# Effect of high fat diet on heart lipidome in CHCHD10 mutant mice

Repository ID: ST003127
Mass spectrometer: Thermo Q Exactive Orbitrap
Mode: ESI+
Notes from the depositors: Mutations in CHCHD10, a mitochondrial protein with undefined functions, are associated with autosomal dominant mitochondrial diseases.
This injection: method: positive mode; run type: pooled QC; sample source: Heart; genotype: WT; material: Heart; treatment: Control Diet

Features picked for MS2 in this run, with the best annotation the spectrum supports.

add_spectrum(id=8539, precursor=624.5543, charge_state="1+", rt_s=1257, energy=27.5, peak_mz=[81.070,88.112,95.085,135.116,167.055,225.043,239.094,325.273,339.289,589.519], abundance=[0.214,0.591,0.240,0.166,0.190,0.312,0.512,0.938,1.000,0.509], assignment=["C6H9+","","C7H11+","C10H15+","","","","C20H37O3+","C21H39O3+","C38H69O4+"])
Interpretation: Ion formula C38H74NO5+; adduct and structure open. Class: Glycerolipids.

add_spectrum(id=8551, precursor=568.5664, charge_state="1+", rt_s=1258, energy=27.5, peak_mz=[60.045,81.070,95.085,264.268,265.272,266.284,284.294,302.305,532.541,550.555], abundance=[0.176,0.058,0.090,0.050,0.052,0.281,0.811,0.109,0.063,1.000], assignment=["","","C7H11+","","","C18H36N+","C18H38NO+","C18H40NO2+","","C36H72NO2+"])
Interpretation: Cer 36:0;O2, C36H73NO3, [M+H]+ (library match).

add_spectrum(id=8560, precursor=732.5885, charge_state="1+", rt_s=1259, energy=27.5, peak_mz=[57.034,57.070,71.086,85.101,86.096,99.117,113.132,184.073,591.570], abundance=[0.089,0.165,0.207,0.164,0.032,0.038,0.027,1.000,0.112], assignment=["C3H5O+","C4H9+","C5H11+","C6H13+","","","","","C39H75O3+"])
Interpretation: Ion formula C41H83NO7P+; adduct and structure open. Class: Glycerophospholipids.

add_spectrum(id=8563, precursor=904.6783, charge_state="1+", rt_s=1260, energy=27.5, peak_mz=[86.096,184.073,185.077], abundance=[0.051,1.000,0.034], assignment=["C5H12N+","",""])
Interpretation: Ion formula C53H95NO8P+; adduct and structure open. Class: Glycerophospholipids.

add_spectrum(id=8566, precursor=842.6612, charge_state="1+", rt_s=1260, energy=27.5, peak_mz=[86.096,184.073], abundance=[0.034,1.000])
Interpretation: Likely formula C48H92NO8P ([M+H]+, ion C48H93NO8P+). Class: Glycerophospholipids.

add_spectrum(id=8567, precursor=686.5705, charge_state="1+", rt_s=1260, energy=27.5, peak_mz=[57.070,71.086,81.070,83.085,85.101,95.085,109.101,131.085,341.304,385.273], abundance=[0.175,0.182,0.148,0.081,0.115,0.184,0.110,0.078,1.000,0.137], assignment=["C4H9+","C5H11+","C6H9+","C6H11+","C6H13+","C7H11+","C8H13+","C10H11+","C21H41O3+","C25H37O3+"])
Interpretation: diacylglycerol; DG 18:0_22:6; C43H72O5; [M+NH4]+. Double-bond positions are not determined.

add_spectrum(id=8570, precursor=627.5350, charge_state="1+", rt_s=1261, energy=27.5, peak_mz=[57.034,57.070,71.086,75.044,81.070,85.101,227.179,269.226,293.226,311.236], abundance=[0.293,0.595,0.574,0.402,0.335,0.496,0.296,0.303,0.808,1.000], assignment=["C3H5O+","C4H9+","C5H11+","C3H7O2+","C6H9+","C6H13+","C17H23+","C20H29+","C22H29+","C22H31O+"])
Interpretation: Ion formula C41H71O4+; adduct and structure open.

add_spectrum(id=8574, precursor=644.5604, charge_state="1+", rt_s=1261, energy=27.5, peak_mz=[57.034,57.070,71.086,75.044,85.101,93.070,131.085,264.268,293.225,385.273], abundance=[0.549,1.000,0.956,0.775,0.791,0.496,0.526,0.490,0.548,0.553], assignment=["C3H5O+","C4H9+","C5H11+","C3H7O2+","C6H13+","C7H9+","C10H11+","C18H34N+","C22H29+",""])
Interpretation: Ion formula C41H74NO4+; adduct and structure open. Class: Glycerolipids.

add_spectrum(id=8580, precursor=774.6008, charge_state="1+", rt_s=1262, energy=27.5, peak_mz=[57.070,71.086,81.070,83.085,95.085,97.101,109.101,184.073,185.076,633.581], abundance=[0.069,0.072,0.087,0.083,0.115,0.098,0.073,1.000,0.070,0.603], assignment=["C4H9+","C5H11+","C6H9+","C6H11+","C7H11+","C7H13+","C8H13+","","","C41H77O4+"])
Interpretation: Ion formula C43H85NO8P+; adduct and structure open.

add_spectrum(id=8581, precursor=562.5552, charge_state="1+", rt_s=1262, energy=27.5, peak_mz=[60.045,95.085,236.237,238.252,250.253,252.268,264.268,268.263,282.279,562.554], abundance=[0.026,0.025,0.078,0.098,1.000,0.112,0.995,0.157,0.142,0.024], assignment=["","","C16H30N+","C16H32N+","C17H32N+","C17H34N+","C18H34N+","C17H34NO+","C18H36NO+","precursor"])
Interpretation: Lipid: Cer 37:1;O2 (C37H73NO3, [M+H-H2O]+).

add_spectrum(id=8583, precursor=580.5657, charge_state="1+", rt_s=1262, energy=27.5, peak_mz=[95.085,236.237,238.252,250.252,252.268,264.268,268.263,282.279,544.545,562.556], abundance=[0.021,0.077,0.105,1.000,0.113,0.980,0.145,0.141,0.021,0.027], assignment=["","C16H30N+","C16H32N+","C17H32N+","C17H34N+","C18H34N+","C17H34NO+","C18H36NO+","",""])
Interpretation: Level 3: Cer 37:1;O2 | C37H73NO3 | [M+H]+.

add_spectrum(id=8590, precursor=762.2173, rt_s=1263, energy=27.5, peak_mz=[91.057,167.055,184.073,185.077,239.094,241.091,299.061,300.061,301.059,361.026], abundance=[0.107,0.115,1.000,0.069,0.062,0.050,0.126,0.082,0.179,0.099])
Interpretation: Unknown.

add_spectrum(id=8591, precursor=800.6148, charge_state="1+", rt_s=1263, energy=27.5, peak_mz=[69.070,81.070,83.085,95.085,97.101,184.073,185.077,252.268,264.268,659.597], abundance=[0.069,0.081,0.080,0.104,0.076,1.000,0.073,0.077,0.445,0.422], assignment=["C5H9+","C6H9+","C6H11+","C7H11+","C7H13+","","","C17H34N+","C18H34N+","C43H79O4+"])
Interpretation: Ion formula C45H87NO8P+; adduct and structure open.

add_spectrum(id=8610, precursor=662.5709, charge_state="1+", rt_s=1265, energy=27.5, peak_mz=[57.070,71.086,81.070,95.085,109.101,121.101,313.273,315.267,339.289,389.304], abundance=[0.225,0.210,0.331,0.397,0.209,0.254,1.000,0.233,0.987,0.409], assignment=["C4H9+","C5H11+","C6H9+","C7H11+","C8H13+","C9H13+","C19H37O3+","C22H35O+","C21H39O3+","C25H41O3+"])
Interpretation: [M+NH4]+ of DG 38:4, C41H72O5 (rule-based lipid annotation).

add_spectrum(id=8616, precursor=650.5707, charge_state="1+", rt_s=1266, energy=27.5, peak_mz=[69.070,81.070,83.085,95.085,97.101,109.101,337.273,339.289,353.304,615.534], abundance=[0.145,0.243,0.177,0.275,0.153,0.171,0.887,0.205,1.000,0.360], assignment=["C5H9+","C6H9+","C6H11+","C7H11+","C7H13+","C8H13+","C21H37O3+","C21H39O3+","C22H41O3+","C40H71O4+"])
Interpretation: diacylglycerol; DG 18:2_19:1; C40H72O5; [M+NH4]+.

add_spectrum(id=8618, precursor=1130.1242, charge_state="1+", rt_s=1266, energy=27.5, peak_mz=[281.295,282.278,299.305,309.326,310.310,327.336,547.554,564.643,565.566,565.646], abundance=[0.572,1.000,0.786,0.612,0.974,0.774,0.034,0.062,0.426,0.043], assignment=["C18H37N2+","C18H36NO+","C18H39N2O+","C20H41N2+","C20H40NO+","C20H43N2O+","","","",""])
Interpretation: Ion formula C72H145N4O4+; adduct and structure open.
Possible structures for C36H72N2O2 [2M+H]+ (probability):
- N-[2-(hexadecanoylamino)ethyl]octadecanamide, CCCCCCCCCCCCCCCCCC(=O)NCCNC(=O)CCCCCCCCCCCCCCC 30%
- not listed 70%

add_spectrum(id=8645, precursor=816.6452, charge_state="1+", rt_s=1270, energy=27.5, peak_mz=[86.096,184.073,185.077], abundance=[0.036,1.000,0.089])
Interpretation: Likely formula C46H90NO8P ([M+H]+, ion C46H91NO8P+). Class: Glycerophospholipids.

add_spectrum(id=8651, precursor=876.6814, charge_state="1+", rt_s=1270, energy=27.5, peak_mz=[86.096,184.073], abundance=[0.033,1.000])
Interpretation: Level 3: PC O-44:6 | C52H94NO7P | [M+H]+.

add_spectrum(id=8652, precursor=282.2782, charge_state="1+", rt_s=1271, energy=27.5, peak_mz=[57.070,69.070,71.085,83.085,95.085,125.094,135.116,200.200,247.242,282.277], abundance=[0.012,0.009,0.007,0.009,0.008,0.009,0.007,0.009,0.009,1.000], assignment=["C4H9+","C5H9+","C5H11+","C6H11+","C7H11+","","C10H15+","C12H26NO+","C18H31+","precursor"])
Interpretation: Ion formula C18H36NO+; adduct and structure open. Possibly formed in the source.

add_spectrum(id=8658, precursor=782.6038, charge_state="1+", rt_s=1271, energy=27.5, peak_mz=[67.054,81.070,95.085,109.101,121.101,184.073,227.127,363.289,391.320,392.289], abundance=[0.192,0.276,0.296,0.154,0.140,0.812,0.240,0.348,1.000,0.227], assignment=["C5H7+","C6H9+","C7H11+","C8H13+","C9H13+","","C12H19O4+","C23H39O3+","C25H43O3+",""])
Interpretation: Ion formula C45H85NO7P+; adduct and structure open.

add_spectrum(id=8669, precursor=837.6792, charge_state="1+", rt_s=1273, energy=27.5, peak_mz=[86.096,146.982,184.073,185.077,632.640,652.535,654.614,655.618,778.606,837.676], abundance=[0.385,0.488,0.918,0.109,0.064,0.037,1.000,0.037,0.333,0.035], assignment=["C5H12N+","C2H5NaO4P+","","","","","C42H81NNaO2+","","C44H86NNaO6P+","precursor"])
Interpretation: Ion formula C47H95N2NaO6P+; adduct and structure open. Class: Sphingolipids.

add_spectrum(id=8684, precursor=784.6643, charge_state="1+", rt_s=1274, energy=27.5, peak_mz=[71.086,184.073,252.268,264.268,282.278,340.356,586.591,604.603], abundance=[0.021,0.233,0.102,1.000,0.109,0.024,0.024,0.034], assignment=["","","C17H34N+","C18H34N+","C18H36NO+","","",""])
Interpretation: Lipid: HexCer 18:1;O2/22:0 (C46H89NO8, [M+H]+).

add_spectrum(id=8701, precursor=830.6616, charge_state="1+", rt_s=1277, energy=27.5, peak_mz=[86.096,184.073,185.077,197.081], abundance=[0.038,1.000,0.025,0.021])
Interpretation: PC 39:1, C47H92NO8P, [M+H]+; phosphatidylcholine by its class-specific fragments.

add_spectrum(id=8704, precursor=858.6358, charge_state="1+", rt_s=1277, energy=27.5, peak_mz=[67.054,79.054,81.070,91.054,93.070,95.085,184.073,376.394,385.273,474.370], abundance=[0.181,0.163,0.236,0.179,0.198,0.224,0.407,0.163,1.000,0.401], assignment=["C5H7+","C6H7+","C6H9+","C7H7+","C7H9+","C7H11+","","C26H50N+","C25H37O3+","C26H53NO4P+"])
Interpretation: Ion formula C51H89NO7P+; adduct and structure open.

add_spectrum(id=8707, precursor=678.5656, charge_state="1+", rt_s=1277, energy=27.5, peak_mz=[67.054,71.049,81.070,95.085,109.101,121.101,123.117,381.299,407.315,573.487], abundance=[0.168,0.574,0.335,0.292,0.217,0.164,0.191,0.937,1.000,0.458], assignment=["C5H7+","C4H7O+","C6H9+","C7H11+","C8H13+","C9H13+","C9H15+","C23H41O4+","C25H43O4+","C37H65O4+"])
Interpretation: Likely formula C41H72O6 ([M+NH4]+, ion C41H76NO6+).

add_spectrum(id=8716, precursor=766.6537, charge_state="1+", rt_s=1278, energy=27.5, peak_mz=[83.086,102.128,103.131,184.073,252.268,264.268,282.279,340.357,588.607], abundance=[0.025,0.110,0.030,0.094,0.074,1.000,0.098,0.023,0.033], assignment=["","C6H16N+","","","C17H34N+","C18H34N+","C18H36NO+","",""])
Interpretation: Likely formula C46H89NO8 ([M+H-H2O]+, ion C46H88NO7+).

add_spectrum(id=8718, precursor=806.5693, charge_state="1+", rt_s=1279, energy=27.5, peak_mz=[86.096,184.073,185.077,186.077,187.081,387.288], abundance=[0.050,1.000,0.110,0.101,0.022,0.046], assignment=["C5H12N+","","","","","C25H39O3+"])
Interpretation: Likely formula C46H80NO8P ([M+H]+, ion C46H81NO8P+).

add_spectrum(id=8722, precursor=586.5395, charge_state="1+", rt_s=1279, energy=27.5, peak_mz=[57.070,71.086,81.070,83.085,85.101,95.085,109.101,239.236,313.273,551.503], abundance=[0.104,0.115,0.056,0.065,0.083,0.093,0.064,0.079,1.000,0.255], assignment=["C4H9+","C5H11+","C6H9+","C6H11+","C6H13+","C7H11+","C8H13+","C16H31O+","C19H37O3+","C35H67O4+"])
Interpretation: Lipid: DG 16:0_16:0 (C35H68O5, [M+NH4]+).

add_spectrum(id=8725, precursor=645.5438, charge_state="1+", rt_s=1279, energy=27.5, peak_mz=[57.070,71.086,81.070,95.085,189.163,203.179,259.241,269.226,287.236,341.304], abundance=[0.171,0.162,0.164,0.213,0.196,0.395,0.180,0.584,0.773,1.000], assignment=["C4H9+","C5H11+","C6H9+","C7H11+","C14H21+","C15H23+","C19H31+","C20H29+","C20H31O+","C21H41O3+"])
Interpretation: Likely formula C41H72O5 ([M+H]+, ion C41H73O5+).

add_spectrum(id=8734, precursor=714.6013, charge_state="1+", rt_s=1280, energy=27.5, peak_mz=[67.054,69.070,81.070,83.085,95.085,109.101,121.101,339.289,367.320,387.288], abundance=[0.400,0.395,0.675,0.403,0.624,0.408,0.414,1.000,0.636,0.420], assignment=["C5H7+","C5H9+","C6H9+","C6H11+","C7H11+","C8H13+","C9H13+","C21H39O3+","C23H43O3+","C25H39O3+"])
Interpretation: Likely formula C45H76O5 ([M+NH4]+, ion C45H80NO5+).

add_spectrum(id=8736, precursor=551.5024, charge_state="1+", rt_s=1281, energy=27.5, peak_mz=[57.070,71.086,81.070,83.085,85.101,95.085,97.101,109.101,239.236,551.502], abundance=[0.975,1.000,0.466,0.465,0.705,0.750,0.294,0.482,0.304,0.862], assignment=["C4H9+","C5H11+","C6H9+","C6H11+","C6H13+","C7H11+","C7H13+","C8H13+","C16H31O+","precursor"])
Interpretation: Ion formula C35H67O4+; adduct and structure open.

add_spectrum(id=8739, precursor=595.5283, charge_state="1+", rt_s=1281, energy=27.5, peak_mz=[57.070,71.086,81.070,83.085,95.085,109.101,264.268,313.273,339.289,577.516], abundance=[0.262,0.251,0.238,0.300,0.360,0.264,0.374,1.000,0.814,0.317], assignment=["C4H9+","C5H11+","C6H9+","C6H11+","C7H11+","C8H13+","","C19H37O3+","C21H39O3+",""])
Interpretation: Tentative composition C37H71O5+.

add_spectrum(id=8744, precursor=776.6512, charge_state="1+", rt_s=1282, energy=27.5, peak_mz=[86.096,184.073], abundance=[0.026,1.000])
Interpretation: Likely formula C44H90NO7P ([M+H]+, ion C44H91NO7P+). Class: Glycerophospholipids.

add_spectrum(id=8749, precursor=627.5339, charge_state="1+", rt_s=1282, energy=27.5, peak_mz=[57.070,71.085,81.070,85.101,95.085,109.101,269.226,287.237,341.304,627.534], abundance=[0.697,0.778,0.574,0.492,0.742,0.445,0.448,0.362,1.000,0.660], assignment=["C4H9+","C5H11+","C6H9+","C6H13+","C7H11+","C8H13+","C20H29+","C20H31O+","C21H41O3+","precursor"])
Interpretation: Tentative composition C41H71O4+.

add_spectrum(id=8750, precursor=832.6191, charge_state="1+", rt_s=1282, energy=27.5, peak_mz=[67.054,81.070,91.054,93.070,95.085,184.073,185.077,350.377,385.273,448.354], abundance=[0.101,0.094,0.078,0.106,0.091,1.000,0.111,0.084,0.443,0.138], assignment=["C5H7+","C6H9+","C7H7+","C7H9+","C7H11+","","","C24H48N+","C25H37O3+","C24H51NO4P+"])
Interpretation: Ion formula C49H87NO7P+; adduct and structure open. Class: Glycerophospholipids.

add_spectrum(id=8767, precursor=918.6938, charge_state="1+", rt_s=1285, energy=27.5, peak_mz=[86.096,184.073], abundance=[0.044,1.000], assignment=["C5H12N+",""])
Interpretation: Likely formula C54H96NO8P ([M+H]+, ion C54H97NO8P+).

add_spectrum(id=8771, precursor=856.6770, charge_state="1+", rt_s=1285, energy=27.5, peak_mz=[86.096,184.073], abundance=[0.041,1.000], assignment=["C5H12N+",""])
Interpretation: Likely formula C49H94NO8P ([M+H]+, ion C49H95NO8P+).

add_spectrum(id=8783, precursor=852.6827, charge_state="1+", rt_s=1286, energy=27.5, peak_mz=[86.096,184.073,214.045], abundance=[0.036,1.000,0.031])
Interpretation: ether phosphatidylcholine; PC O-42:4; C50H94NO7P; [M+H]+. Sum composition; the individual chains are not resolved.
